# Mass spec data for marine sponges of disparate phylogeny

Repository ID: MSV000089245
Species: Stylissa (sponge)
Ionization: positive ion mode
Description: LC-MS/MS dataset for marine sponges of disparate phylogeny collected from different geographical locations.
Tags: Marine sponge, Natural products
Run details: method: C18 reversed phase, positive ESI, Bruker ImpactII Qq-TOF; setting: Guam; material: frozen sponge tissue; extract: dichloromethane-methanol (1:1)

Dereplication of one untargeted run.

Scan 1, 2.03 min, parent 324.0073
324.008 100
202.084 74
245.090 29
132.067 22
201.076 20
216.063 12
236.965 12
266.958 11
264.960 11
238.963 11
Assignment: Likely formula C11H10BrN5O2 ([M+H]+, ion C11H11BrN5O2+). Class: Pyrroloazepines. (p = 0.99).
Ranked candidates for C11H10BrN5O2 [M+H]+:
  0.07 Nc1nc(O)c(C2=CCNC(=O)c3[nH]c(Br)cc32)[nH]1
  0.07 Nc1nc(O)c(C2=CCNC(=O)c3[nH]cc(Br)c32)[nH]1
  0.86 other

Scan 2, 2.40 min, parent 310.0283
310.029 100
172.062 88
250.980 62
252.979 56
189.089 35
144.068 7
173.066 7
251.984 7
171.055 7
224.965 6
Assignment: Likely formula C11H12BrN5O ([M+H]+, ion C11H13BrN5O+). Class: Carboxylic acids and derivatives. (p = 0.98).
Ranked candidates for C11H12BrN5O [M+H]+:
  0.18 Monobromoisophakellin, NC1=NC23CCCN2C(=O)c2[nH]cc(Br)c2C3N1
  0.09 monobromophakellin, NC1=NC23CCCN2C(=O)c2cc(Br)cn2C3N1
  0.07 NC1=NC2n3c(Br)ccc3C(=O)N3CCCC23N1
  0.03 NC1=NC2c3cc(Br)[nH]c3C(=O)N3CCCC23N1 (in silico)
  0.63 other

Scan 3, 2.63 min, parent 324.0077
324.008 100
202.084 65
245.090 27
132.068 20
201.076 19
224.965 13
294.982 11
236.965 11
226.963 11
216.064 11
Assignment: Likely formula C11H10BrN5O2 ([M+H]+, ion C11H11BrN5O2+). Class: Pyrroloazepines. (p = 0.99).
Ranked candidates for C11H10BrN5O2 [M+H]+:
  0.07 Nc1nc(O)c(C2=CCNC(=O)c3[nH]c(Br)cc32)[nH]1
  0.07 Nc1nc(O)c(C2=CCNC(=O)c3[nH]cc(Br)c32)[nH]1
  0.86 other

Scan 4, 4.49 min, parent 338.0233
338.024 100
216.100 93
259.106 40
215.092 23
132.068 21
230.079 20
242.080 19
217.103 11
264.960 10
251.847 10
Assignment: Likely formula C12H12BrN5O2 ([M+H]+, ion C12H13BrN5O2+). (p = 0.96).
Ranked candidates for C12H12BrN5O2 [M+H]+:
  0.07 CN1C(=N)NC(=C2CCNC(=O)c3[nH]cc(Br)c32)C1=O (in silico)
  0.04 Cc1[nH]c2c(c1Br)C(=C1N=C(N)NC1=O)CCNC2=O
  0.89 other

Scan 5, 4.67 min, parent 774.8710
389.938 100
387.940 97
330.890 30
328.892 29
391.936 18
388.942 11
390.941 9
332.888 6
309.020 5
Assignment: Unknown.

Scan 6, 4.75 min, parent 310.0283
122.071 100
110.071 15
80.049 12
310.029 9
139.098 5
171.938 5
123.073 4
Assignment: Level 2: N-[3-(2-amino-1H-imidazol-5-yl)prop-2-enyl]-4-bromo-1H-pyrrole-2-carboxamide | C11H12BrN5O | [M+H]+ | Nc1nc(C=CCNC(=O)c2cc(Br)c[nH]2)c[nH]1

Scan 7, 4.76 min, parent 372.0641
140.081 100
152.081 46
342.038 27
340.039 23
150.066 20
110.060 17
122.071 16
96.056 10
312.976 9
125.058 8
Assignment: Likely formula C13H18BrN5O3 ([M+H]+, ion C13H19BrN5O3+). (p = 0.90)

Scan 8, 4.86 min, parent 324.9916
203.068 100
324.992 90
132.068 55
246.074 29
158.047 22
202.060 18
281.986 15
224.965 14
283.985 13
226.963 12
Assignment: Likely formula C11H9BrN4O3 ([M+H]+, ion C11H10BrN4O3+). (p = 0.95).
Ranked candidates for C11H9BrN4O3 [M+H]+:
  0.11 O=C1NC(=O)C(=C2CCNC(=O)c3[nH]cc(Br)c32)N1
  0.05 O=C1N=C(C2CCNC(=O)c3[nH]c(Br)cc32)C(=O)N1 (in silico)
  0.84 other

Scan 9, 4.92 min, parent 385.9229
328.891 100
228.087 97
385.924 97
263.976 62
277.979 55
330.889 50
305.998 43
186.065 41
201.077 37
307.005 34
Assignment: Likely formula C11H9Br2N5O ([M+H]+, ion C11H10Br2N5O+). (p = 0.96).
Ranked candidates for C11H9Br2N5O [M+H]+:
  0.26 Stevensine, Nc1nc(C2=CCNC(=O)c3[nH]c(Br)c(Br)c32)c[nH]1
  0.05 N=c1[nH]cc(C2=CCNC(=O)c3[nH]cc(Br)c32)n1Br
  0.69 other

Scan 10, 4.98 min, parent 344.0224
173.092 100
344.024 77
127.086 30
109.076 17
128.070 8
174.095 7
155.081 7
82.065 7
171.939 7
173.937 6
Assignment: Likely formula C12H14BrN3O4 ([M+H]+, ion C12H15BrN3O4+). (p = 0.94).
Ranked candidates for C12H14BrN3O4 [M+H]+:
  0.62 manzacidin A, CC1(COC(=O)c2cc(Br)c[nH]2)CC(C(=O)O)N=CN1
  0.04 CC1(COC(=O)c2ccc(Br)[nH]2)CC(C(=O)O)N=CN1
  0.34 other

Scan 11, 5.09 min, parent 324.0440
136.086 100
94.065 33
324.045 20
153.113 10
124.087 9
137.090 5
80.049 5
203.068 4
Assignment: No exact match. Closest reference: N-[3-(2-amino-1H-imidazol-5-yl)prop-2-enyl]-4-bromo-1H-pyrrole-2-carboxamide, Nc1nc(C=CCNC(=O)c2cc(Br)c[nH]2)c[nH]1 ([M+H]+ 310.0298), shifted by +14.0157 (+CH2). Likely C12H14BrN5O, observed as [M+H]+. Probably one more CH2 (methylated form or homolog); the site is not known. The scaffold is a hypothesis.

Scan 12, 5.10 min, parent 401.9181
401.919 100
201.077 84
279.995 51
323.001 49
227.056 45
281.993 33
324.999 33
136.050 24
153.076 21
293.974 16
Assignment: Likely formula C11H9Br2N5O2 ([M+H]+, ion C11H10Br2N5O2+). (p = 0.96).
Ranked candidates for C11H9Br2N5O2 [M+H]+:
  0.40 3-bromohymenialdisine, N=C1N=C(C2CCNC(=O)c3[nH]c(Br)c(Br)c32)C(=O)N1
  0.60 other

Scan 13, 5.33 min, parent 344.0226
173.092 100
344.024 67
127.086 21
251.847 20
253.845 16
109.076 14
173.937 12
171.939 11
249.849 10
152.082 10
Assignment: Likely formula C12H14BrN3O4 ([M+H]+, ion C12H15BrN3O4+). (p = 0.91).
Ranked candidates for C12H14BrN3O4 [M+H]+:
  0.60 manzacidin A, CC1(COC(=O)c2cc(Br)c[nH]2)CC(C(=O)O)N=CN1
  0.04 CC1(COC(=O)c2ccc(Br)[nH]2)CC(C(=O)O)N=CN1
  0.36 other

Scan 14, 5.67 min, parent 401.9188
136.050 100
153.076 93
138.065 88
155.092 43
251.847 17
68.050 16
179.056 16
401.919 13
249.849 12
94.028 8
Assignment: Likely formula C11H9Br2N5O2 ([M+H]+, ion C11H10Br2N5O2+). (p = 0.92)

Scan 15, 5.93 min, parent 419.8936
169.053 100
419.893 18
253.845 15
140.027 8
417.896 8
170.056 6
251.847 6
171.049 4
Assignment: No confident match or formula.

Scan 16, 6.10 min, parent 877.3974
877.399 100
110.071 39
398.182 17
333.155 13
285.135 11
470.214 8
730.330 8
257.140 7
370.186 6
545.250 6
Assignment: Likely formula C45H52N10O9 ([M+H]+, ion C45H53N10O9+). (p = 0.98).
Ranked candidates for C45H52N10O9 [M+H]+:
  0.13 NC(=O)CCC1NC(=O)CNC(=O)C(Cc2ccccc2)NC(=O)C(Cc2cnc[nH]2)NC(=O)C(Cc2ccc(O)cc2)NC(=O)C2CCCN2C(=O)C(Cc2ccccc2)NC1=O (in silico)
  0.87 other

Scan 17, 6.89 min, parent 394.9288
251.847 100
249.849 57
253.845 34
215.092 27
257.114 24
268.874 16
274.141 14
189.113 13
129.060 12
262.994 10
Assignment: Unassigned.

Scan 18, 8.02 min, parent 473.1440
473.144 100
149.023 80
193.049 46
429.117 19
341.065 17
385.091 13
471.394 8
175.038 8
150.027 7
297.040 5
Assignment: Likely formula C24H24O10 ([M+H]+, ion C24H25O10+). Class: Carboxylic acids and derivatives. (p = 0.91).
Ranked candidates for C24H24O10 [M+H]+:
  0.49 O=C1OCCOCCOC(=O)c2ccc(cc2)C(=O)OCCOCCOC(=O)c2ccc1cc2
  0.10 O=C1OCCOCCOC(=O)c2cccc(c2)C(=O)OCCOCCOC(=O)c2cccc1c2
  0.05 O=C1OCCOCCOC(=O)c2ccccc2C(=O)OCCOCCOC(=O)c2ccccc21
  0.36 other

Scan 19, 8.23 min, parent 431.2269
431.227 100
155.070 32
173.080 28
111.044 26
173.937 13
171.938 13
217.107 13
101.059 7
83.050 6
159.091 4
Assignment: The ion is C21H35O9+. Another ion of the same compound would help confirm this. (p = 0.95)

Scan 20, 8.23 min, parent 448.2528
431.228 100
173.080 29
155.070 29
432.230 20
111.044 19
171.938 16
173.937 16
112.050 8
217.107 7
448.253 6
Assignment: Likely formula C21H34O9 ([M+NH4]+, ion C21H38NO9+). (p = 0.92)
